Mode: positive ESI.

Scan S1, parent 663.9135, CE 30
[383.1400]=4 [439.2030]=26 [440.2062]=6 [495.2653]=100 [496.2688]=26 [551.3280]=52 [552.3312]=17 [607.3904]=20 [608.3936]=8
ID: No confident match or formula. tR 14.3 min.

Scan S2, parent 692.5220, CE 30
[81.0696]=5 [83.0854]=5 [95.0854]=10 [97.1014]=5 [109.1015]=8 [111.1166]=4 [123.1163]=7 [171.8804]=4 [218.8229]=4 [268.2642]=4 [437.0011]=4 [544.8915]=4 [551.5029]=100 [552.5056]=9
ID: Level 3: PE 32:0 | C37H74NO8P | [M+H]+. tR 13.3 min.
Fragment ions: 551.5029: C35H67O4+ (loss of C2H8NO4P) | 123.1163: C9H15+ | 109.1015: C8H13+ | 97.1014: C7H13+ | 95.0854: C7H11+ | 83.0854: C6H11+ | 81.0696: C6H9+

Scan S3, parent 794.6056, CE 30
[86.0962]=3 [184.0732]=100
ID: Lipid: PC O-38:5 (C46H84NO7P, [M+H]+). tR 13.5 min.
Fragment ions: 184.0732: C5H15NO4P+

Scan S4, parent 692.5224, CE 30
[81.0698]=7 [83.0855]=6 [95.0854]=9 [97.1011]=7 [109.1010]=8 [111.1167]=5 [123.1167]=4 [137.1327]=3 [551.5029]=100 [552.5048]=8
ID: Level 3: PE 32:0 | C37H74NO8P | [M+H]+. tR 13.0 min.
Fragment ions: 551.5029: C35H67O4+ (loss of C2H8NO4P) | 123.1167: C9H15+ | 111.1167: C8H15+ | 109.1010: C8H13+ | 97.1011: C7H13+ | 95.0854: C7H11+ | 83.0855: C6H11+ | 81.0698: C6H9+

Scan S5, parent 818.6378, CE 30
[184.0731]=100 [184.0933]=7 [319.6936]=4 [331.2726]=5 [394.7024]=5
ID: Not annotated. tR 13.4 min.

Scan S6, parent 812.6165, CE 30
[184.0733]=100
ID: [M+H]+ of PC 38:3, C46H86NO8P. tR 13.6 min.
Fragment ions: 184.0733: C5H15NO4P+

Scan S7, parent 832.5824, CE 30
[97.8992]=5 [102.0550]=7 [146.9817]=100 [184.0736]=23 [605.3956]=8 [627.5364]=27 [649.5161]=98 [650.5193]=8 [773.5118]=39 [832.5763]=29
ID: Ion C46H84NNaO8P+, likely [M+Na]+ of C46H84NO8P; structure open. tR 12.8 min.
Fragment ions: 832.5763: C46H84NNaO8P+ (precursor) | 627.5364: C44H69NO+• | 605.3956: C35H58O6P+ | 146.9817: C2H5NaO4P+ | 102.0550: C4H8NO2+

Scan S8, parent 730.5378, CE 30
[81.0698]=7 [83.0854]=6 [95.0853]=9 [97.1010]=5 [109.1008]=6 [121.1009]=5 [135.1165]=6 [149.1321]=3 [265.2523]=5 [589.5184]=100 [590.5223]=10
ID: Fragments are those of a phosphatidylethanolamine. Mass fits PE 35:2, C40H76NO8P, as [M+H]+. tR 13.2 min.
Fragment ions: 589.5184: C38H69O4+ (loss of C2H8NO4P) | 265.2523: C18H33O+ | 135.1165: C10H15+ | 121.1009: C9H13+ | 109.1008: C8H13+ | 97.1010: C7H13+ | 95.0853: C7H11+ | 83.0854: C6H11+ | 81.0698: C6H9+

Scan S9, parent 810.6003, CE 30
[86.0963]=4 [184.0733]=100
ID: Ion C46H85NO8P+, likely [M+H]+ of C46H84NO8P; structure open. tR 12.9 min.
Fragment ions: 184.0733: C5H15NO4P+

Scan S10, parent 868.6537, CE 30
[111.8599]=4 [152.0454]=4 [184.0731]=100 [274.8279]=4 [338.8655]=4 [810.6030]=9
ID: No annotation. tR 12.9 min.

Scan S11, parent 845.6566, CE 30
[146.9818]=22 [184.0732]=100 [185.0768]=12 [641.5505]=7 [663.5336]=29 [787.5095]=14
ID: No confident match or formula. tR 13.8 min.

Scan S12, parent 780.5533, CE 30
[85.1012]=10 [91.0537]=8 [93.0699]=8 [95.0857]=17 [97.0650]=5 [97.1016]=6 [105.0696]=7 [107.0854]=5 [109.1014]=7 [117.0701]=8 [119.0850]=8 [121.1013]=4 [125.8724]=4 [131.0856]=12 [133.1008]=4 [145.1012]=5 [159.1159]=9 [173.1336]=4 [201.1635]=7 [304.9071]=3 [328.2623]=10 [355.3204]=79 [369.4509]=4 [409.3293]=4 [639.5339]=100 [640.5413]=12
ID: phosphatidylethanolamine; PE 39:5; C44H78NO8P; [M+H]+. tR 14.0 min.
Fragment ions: 640.5413: C38H75NO4P+ (loss of C6H4O4) | 639.5339: C42H71O4+ (loss of C2H8NO4P) | 355.3204: C22H43O3+ | 328.2623: C22H34NO+ | 201.1635: C15H21+ | 159.1159: C12H15+ | 145.1012: C11H13+ | 131.0856: C10H11+ | 119.0850: C9H11+ | 117.0701: C9H9+ | 109.1014: C8H13+ | 107.0854: C8H11+ | 105.0696: C8H9+ | 97.1016: C7H13+ | 97.0650: C6H9O+ | 95.0857: C7H11+ | 93.0699: C7H9+ | 91.0537: C7H7+ | 85.1012: C6H13+

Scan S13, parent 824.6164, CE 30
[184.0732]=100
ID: Ion C47H87NO8P+, likely [M+H]+ of C47H86NO8P; structure open. tR 13.0 min.
Fragment ions: 184.0732: C5H15NO4P+

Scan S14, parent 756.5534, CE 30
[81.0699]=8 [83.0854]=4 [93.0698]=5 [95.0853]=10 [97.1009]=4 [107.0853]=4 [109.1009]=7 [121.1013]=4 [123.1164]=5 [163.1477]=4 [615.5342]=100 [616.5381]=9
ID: phosphatidylethanolamine; PE 37:3; C42H78NO8P; [M+H]+. Only the total of carbons and double bonds is known. tR 13.6 min.
Fragment ions: 615.5342: C40H71O4+ (loss of C2H8NO4P) | 123.1164: C9H15+ | 109.1009: C8H13+ | 97.1009: C7H13+ | 95.0853: C7H11+ | 93.0698: C7H9+ | 83.0854: C6H11+ | 81.0699: C6H9+

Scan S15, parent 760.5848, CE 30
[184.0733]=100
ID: Ion C42H83NO8P+, likely [M+H]+ of C42H82NO8P; structure open. tR 13.1 min.
Fragment ions: 184.0733: C5H15NO4P+

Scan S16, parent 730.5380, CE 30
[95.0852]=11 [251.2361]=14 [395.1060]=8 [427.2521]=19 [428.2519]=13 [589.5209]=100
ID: [M+H]+ of PE 35:2, C40H76NO8P (rule-based lipid annotation). tR 14.2 min.
Fragment ions: 251.2361: C17H31O+ | 95.0852: C7H11+

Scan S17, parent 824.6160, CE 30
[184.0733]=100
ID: Ion C47H87NO8P+, likely [M+H]+ of C47H86NO8P; structure open. tR 13.8 min.
Fragment ions: 184.0733: C5H15NO4P+

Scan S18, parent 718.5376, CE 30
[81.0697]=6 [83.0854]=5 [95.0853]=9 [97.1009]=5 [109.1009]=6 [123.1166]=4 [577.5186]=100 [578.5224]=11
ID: phosphatidylethanolamine; PE 34:1; C39H76NO8P; [M+H]+. tR 13.9 min.
Fragment ions: 577.5186: C37H69O4+ (loss of C2H8NO4P) | 109.1009: C8H13+ | 97.1009: C7H13+ | 95.0853: C7H11+ | 83.0854: C6H11+ | 81.0697: C6H9+

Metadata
Organism: Caenorhabditis elegans
Instrument: Thermo Orbitrap ID-X Tribrid
This injection: genotype: osm-8(dr170) ptr-23(dr180) double mutant; material: whole worms (day 1 adults); method: positive mode lipidomics, C18; time: day 1 adult; medium: NGM plates with OP50, 51 mM NaCl; chromatography: Reversed phase; Thermo Accucore Vanquish C18+ UHPLC (100 x 2.1mm, 1.5um)
Title: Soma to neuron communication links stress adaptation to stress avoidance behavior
